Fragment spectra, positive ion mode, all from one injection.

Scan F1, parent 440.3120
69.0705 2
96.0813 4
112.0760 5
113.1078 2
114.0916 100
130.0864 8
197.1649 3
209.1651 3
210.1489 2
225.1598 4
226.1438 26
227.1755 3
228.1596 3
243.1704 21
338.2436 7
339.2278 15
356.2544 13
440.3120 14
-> The ion is C23H42N3O5+. Retention 300 s.
Assigned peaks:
112.0760 C6H10NO+
114.0916 C6H12NO+
130.0864 C6H12NO2+
225.1598 C12H21N2O2+
226.1438 C12H20NO3+
243.1704 C12H23N2O3+
440.3120 C23H42N3O5+ (precursor)

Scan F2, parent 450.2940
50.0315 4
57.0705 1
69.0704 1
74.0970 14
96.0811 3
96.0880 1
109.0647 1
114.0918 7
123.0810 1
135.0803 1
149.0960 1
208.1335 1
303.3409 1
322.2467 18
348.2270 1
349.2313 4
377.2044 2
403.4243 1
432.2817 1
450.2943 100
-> C22H41N3NaO5+; most likely C22H41N3O5 as [M+Na]+. No structure assigned. This ion alone may not settle the call. Retention 300 s.
Assigned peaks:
57.0705 C4H9+
69.0704 C5H9+
74.0970 C4H12N+
96.0811 C6H10N+
109.0647 C7H9O+
114.0918 C6H12NO+
123.0810 C8H11O+
135.0803 C9H11O+
149.0960 C10H13O+
208.1335 C12H18NO2+
322.2467 C16H33N3NaO2+
348.2270 C17H31N3NaO3+
450.2943 C22H41N3NaO5+ (precursor)

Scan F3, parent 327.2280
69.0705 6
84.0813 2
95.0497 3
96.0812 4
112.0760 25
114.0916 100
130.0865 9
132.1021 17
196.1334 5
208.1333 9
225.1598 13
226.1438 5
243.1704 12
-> The ion is C17H31N2O4+. Retention 302 s.
Assigned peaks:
69.0705 C5H9+
96.0812 C6H10N+
112.0760 C6H10NO+
114.0916 C6H12NO+
130.0865 C6H12NO2+
132.1021 C6H14NO2+
196.1334 C11H18NO2+
208.1333 C12H18NO2+
225.1598 C12H21N2O2+
226.1438 C12H20NO3+
243.1704 C12H23N2O3+ (loss of C5H8O)

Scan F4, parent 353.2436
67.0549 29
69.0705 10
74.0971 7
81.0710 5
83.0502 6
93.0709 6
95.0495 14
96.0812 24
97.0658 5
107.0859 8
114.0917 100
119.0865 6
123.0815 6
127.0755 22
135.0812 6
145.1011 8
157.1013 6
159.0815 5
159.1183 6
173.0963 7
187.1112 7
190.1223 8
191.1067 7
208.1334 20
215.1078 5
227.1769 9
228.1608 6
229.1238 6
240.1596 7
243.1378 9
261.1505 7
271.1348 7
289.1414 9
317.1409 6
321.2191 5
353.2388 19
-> Best ion formula, uncertain: C19H33N2O4+. This ion alone may not settle the call. Retention 305 s.
Assigned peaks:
67.0549 C5H7+
69.0705 C5H9+
74.0971 C4H12N+
81.0710 C6H9+
83.0502 C5H7O+
93.0709 C7H9+
95.0495 C6H7O+
96.0812 C6H10N+
97.0658 C6H9O+
107.0859 C8H11+
114.0917 C6H12NO+
119.0865 C9H11+
123.0815 C8H11O+
127.0755 C7H11O2+
135.0812 C9H11O+
145.1011 C11H13+
157.1013 C12H13+
159.0815 C11H11O+
159.1183 C12H15+
173.0963 C12H13O+
191.1067 C12H15O2+
208.1334 C12H18NO2+
227.1769 C12H23N2O2+
228.1608 C12H22NO3+
240.1596 C13H22NO3+
243.1378 C16H19O2+
321.2191 C18H29N2O3+ (loss of CH4O)

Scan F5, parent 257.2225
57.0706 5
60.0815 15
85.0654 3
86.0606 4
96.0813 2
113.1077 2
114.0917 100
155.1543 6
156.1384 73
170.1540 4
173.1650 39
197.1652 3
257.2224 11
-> The ion is C14H29N2O2+. Retention 309 s.
Assigned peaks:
57.0706 C4H9+
60.0815 C3H10N+
114.0917 C6H12NO+
155.1543 C9H19N2+
156.1384 C9H18NO+
173.1650 C9H21N2O+ (loss of C5H8O)
257.2224 C14H29N2O2+ (precursor)

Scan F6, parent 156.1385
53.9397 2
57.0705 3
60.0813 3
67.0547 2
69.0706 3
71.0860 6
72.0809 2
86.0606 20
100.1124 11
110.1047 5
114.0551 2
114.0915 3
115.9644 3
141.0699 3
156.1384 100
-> The ion is C9H18NO+. May be an in-source fragment. Retention 309 s.
Assigned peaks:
57.0705 C4H9+ (loss of C5H9NO)
60.0813 C3H10N+ (loss of C6H8O)
67.0547 C5H7+ (loss of C4H11NO)
69.0706 C5H9+ (loss of C4H9NO)
71.0860 C5H11+ (loss of C4H7NO)
72.0809 C4H10N+ (loss of C5H8O)
86.0606 C4H8NO+ (loss of C5H10)
100.1124 C6H14N+ (loss of C3H4O)
114.0915 C6H12NO+ (loss of C3H6)
156.1384 C9H18NO+ (precursor)

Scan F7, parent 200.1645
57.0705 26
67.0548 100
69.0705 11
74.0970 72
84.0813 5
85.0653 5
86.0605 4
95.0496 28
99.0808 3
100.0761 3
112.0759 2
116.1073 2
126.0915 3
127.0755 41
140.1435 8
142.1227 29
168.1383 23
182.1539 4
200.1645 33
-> The ion is C11H22NO2+. Retention 319 s.
Assigned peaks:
57.0705 C4H9+
67.0548 C5H7+
69.0705 C5H9+
74.0970 C4H12N+
84.0813 C5H10N+
85.0653 C5H9O+
86.0605 C4H8NO+
95.0496 C6H7O+
127.0755 C7H11O2+ (loss of C4H11N)
140.1435 C9H18N+ (loss of C2H4O2)
142.1227 C8H16NO+ (loss of C3H6O)
168.1383 C10H18NO+ (loss of CH4O)
200.1645 C11H22NO2+ (precursor)

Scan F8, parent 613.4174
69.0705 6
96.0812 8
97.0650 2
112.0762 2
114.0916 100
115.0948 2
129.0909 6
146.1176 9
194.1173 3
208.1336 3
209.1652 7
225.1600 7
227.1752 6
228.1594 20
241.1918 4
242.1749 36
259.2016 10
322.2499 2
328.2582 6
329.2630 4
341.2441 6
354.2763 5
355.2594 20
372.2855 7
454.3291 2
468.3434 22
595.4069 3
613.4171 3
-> C31H57N4O8+; most likely C31H56N4O8 as [M+H]+. No structure assigned. Retention 324 s.
Assigned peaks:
69.0705 C5H9+
96.0812 C6H10N+
114.0916 C6H12NO+
129.0909 C7H13O2+
146.1176 C7H16NO2+
209.1652 C12H21N2O+
225.1600 C12H21N2O2+
228.1594 C12H22NO3+
259.2016 C13H27N2O3+
341.2441 C18H33N2O4+
354.2763 C19H36N3O3+
355.2594 C19H35N2O4+
613.4171 C31H57N4O8+ (precursor)

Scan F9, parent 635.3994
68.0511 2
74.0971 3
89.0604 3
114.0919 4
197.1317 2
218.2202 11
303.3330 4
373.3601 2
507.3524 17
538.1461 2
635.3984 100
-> C31H56N4NaO8+; most likely C31H56N4O8 as [M+Na]+. No structure assigned. This ion alone may not settle the call. Retention 325 s.
Assigned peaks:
74.0971 C4H12N+
114.0919 C6H12NO+
373.3601 C25H45N2+
507.3524 C25H48N4NaO5+
635.3984 C31H56N4NaO8+ (precursor)

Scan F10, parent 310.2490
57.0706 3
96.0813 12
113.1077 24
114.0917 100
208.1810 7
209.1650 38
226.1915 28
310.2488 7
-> C17H32N3O2+; most likely C17H31N3O2 as [M+H]+. No structure assigned. Retention 328 s.
Assigned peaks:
96.0813 C6H10N+
113.1077 C6H13N2+
114.0917 C6H12NO+
208.1810 C12H22N3+
209.1650 C12H21N2O+
226.1915 C12H24N3O+ (loss of C5H8O)
310.2488 C17H32N3O2+ (precursor)

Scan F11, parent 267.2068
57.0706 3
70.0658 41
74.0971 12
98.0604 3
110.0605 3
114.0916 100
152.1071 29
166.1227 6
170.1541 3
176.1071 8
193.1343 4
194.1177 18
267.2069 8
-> C15H27N2O2+; most likely C15H26N2O2 as [M+H]+. No structure assigned. Retention 329 s.
Assigned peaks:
70.0658 C4H8N+
74.0971 C4H12N+
114.0916 C6H12NO+
152.1071 C9H14NO+
166.1227 C10H16NO+
193.1343 C11H17N2O+ (loss of C4H10O)
194.1177 C11H16NO2+ (loss of C4H11N)
267.2069 C15H27N2O2+ (precursor)

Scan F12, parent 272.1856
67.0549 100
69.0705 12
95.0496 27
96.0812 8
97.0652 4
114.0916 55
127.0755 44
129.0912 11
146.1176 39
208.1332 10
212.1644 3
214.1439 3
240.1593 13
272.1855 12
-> The ion is C14H26NO4+. Retention 331 s.
Assigned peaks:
67.0549 C5H7+
69.0705 C5H9+
95.0496 C6H7O+
96.0812 C6H10N+
114.0916 C6H12NO+
127.0755 C7H11O2+
129.0912 C7H13O2+
146.1176 C7H16NO2+
208.1332 C12H18NO2+ (loss of C2H8O2)
240.1593 C13H22NO3+ (loss of CH4O)
272.1855 C14H26NO4+ (precursor)

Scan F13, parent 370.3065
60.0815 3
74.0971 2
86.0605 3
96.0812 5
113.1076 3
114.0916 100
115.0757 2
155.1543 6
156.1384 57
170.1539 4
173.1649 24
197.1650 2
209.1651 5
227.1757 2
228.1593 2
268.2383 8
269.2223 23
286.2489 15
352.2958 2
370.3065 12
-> C20H40N3O3+; most likely C20H39N3O3 as [M+H]+. No structure assigned. Likely class: Fatty Acyls. Retention 333 s.
Assigned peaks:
96.0812 C6H10N+
114.0916 C6H12NO+
155.1543 C9H19N2+
156.1384 C9H18NO+
170.1539 C10H20NO+
173.1649 C9H21N2O+
209.1651 C12H21N2O+
370.3065 C20H40N3O3+ (precursor)

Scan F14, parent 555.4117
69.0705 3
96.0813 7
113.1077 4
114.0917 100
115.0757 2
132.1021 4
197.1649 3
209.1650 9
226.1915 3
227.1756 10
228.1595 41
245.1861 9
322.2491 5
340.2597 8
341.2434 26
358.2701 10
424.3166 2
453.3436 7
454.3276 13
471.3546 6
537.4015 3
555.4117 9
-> C29H55N4O6+; most likely C29H54N4O6 as [M+H]+. No structure assigned. Retention 334 s.
Candidates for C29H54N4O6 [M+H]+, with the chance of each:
CCCCC(=O)NCCCCCC(=O)NCCCCCC(=O)NCCCCCC(=O)NCCCCCC(=O)O (in silico) (16%)
something else (84%)
Assigned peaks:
96.0813 C6H10N+
114.0917 C6H12NO+
209.1650 C12H21N2O+
227.1756 C12H23N2O2+
228.1595 C12H22NO3+
245.1861 C12H25N2O3+
322.2491 C18H32N3O2+
340.2597 C18H34N3O3+
471.3546 C24H47N4O5+ (loss of C5H8O)
555.4117 C29H55N4O6+ (precursor)

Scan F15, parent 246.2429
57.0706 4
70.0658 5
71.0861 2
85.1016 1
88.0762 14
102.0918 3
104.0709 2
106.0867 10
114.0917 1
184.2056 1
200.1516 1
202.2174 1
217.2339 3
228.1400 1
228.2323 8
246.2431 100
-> The ion is C14H32NO2+. Retention 337 s.
Assigned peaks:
57.0706 C4H9+
71.0861 C5H11+
85.1016 C6H13+
202.2174 C12H28NO+ (loss of C2H4O)
228.2323 C14H30NO+ (loss of H2O)
246.2431 C14H32NO2+ (precursor)

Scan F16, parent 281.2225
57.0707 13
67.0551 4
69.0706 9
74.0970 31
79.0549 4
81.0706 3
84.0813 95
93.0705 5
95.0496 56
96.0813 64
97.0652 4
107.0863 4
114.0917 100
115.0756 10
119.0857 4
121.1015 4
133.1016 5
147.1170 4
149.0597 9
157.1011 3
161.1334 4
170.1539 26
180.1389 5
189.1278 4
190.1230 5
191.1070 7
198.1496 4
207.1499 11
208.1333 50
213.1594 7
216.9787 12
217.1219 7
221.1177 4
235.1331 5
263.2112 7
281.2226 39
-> The ion is C16H29N2O2+. Retention 339 s.
Assigned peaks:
57.0707 C4H9+
69.0706 C5H9+
74.0970 C4H12N+
79.0549 C6H7+
84.0813 C5H10N+
93.0705 C7H9+
95.0496 C6H7O+
96.0813 C6H10N+
97.0652 C6H9O+
114.0917 C6H12NO+
115.0756 C6H11O2+
121.1015 C9H13+
133.1016 C10H13+
149.0597 C9H9O2+
170.1539 C10H20NO+
180.1389 C11H18NO+
189.1278 C13H17O+ (loss of C3H12N2O)
207.1499 C12H19N2O+ (loss of C4H10O)
208.1333 C12H18NO2+ (loss of C4H11N)
281.2226 C16H29N2O2+ (precursor)

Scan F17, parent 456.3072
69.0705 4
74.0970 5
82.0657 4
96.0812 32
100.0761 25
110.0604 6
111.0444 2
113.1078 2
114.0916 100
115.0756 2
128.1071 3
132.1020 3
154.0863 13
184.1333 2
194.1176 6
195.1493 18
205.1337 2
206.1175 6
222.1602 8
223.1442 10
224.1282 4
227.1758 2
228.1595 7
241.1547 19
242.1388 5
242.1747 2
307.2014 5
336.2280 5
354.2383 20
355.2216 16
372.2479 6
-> The ion is C23H42N3O6+. This ion alone may not settle the call. Retention 342 s.
Assigned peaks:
74.0970 C4H12N+
96.0812 C6H10N+
100.0761 C5H10NO+
110.0604 C6H8NO+
114.0916 C6H12NO+
154.0863 C8H12NO2+
194.1176 C11H16NO2+
195.1493 C11H19N2O+
206.1175 C12H16NO2+
222.1602 C12H20N3O+
223.1442 C12H19N2O2+
228.1595 C12H22NO3+
241.1547 C12H21N2O3+
242.1388 C12H20NO4+

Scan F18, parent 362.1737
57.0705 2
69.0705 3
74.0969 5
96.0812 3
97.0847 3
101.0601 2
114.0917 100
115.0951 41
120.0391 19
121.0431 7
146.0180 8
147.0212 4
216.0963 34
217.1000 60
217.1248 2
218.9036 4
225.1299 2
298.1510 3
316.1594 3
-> Unassigned. Retention 344 s.

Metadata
Source given for the study: environmental samples
MS platform: Q Exactive HF
Preparation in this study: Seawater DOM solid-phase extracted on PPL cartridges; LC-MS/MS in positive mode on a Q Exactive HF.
Sample metadata: extract: PPL solid-phase extraction; material: seawater dissolved organic matter; method: LC-MS/MS positive mode, Q Exactive HF; setting: incubation experiment E1
Project: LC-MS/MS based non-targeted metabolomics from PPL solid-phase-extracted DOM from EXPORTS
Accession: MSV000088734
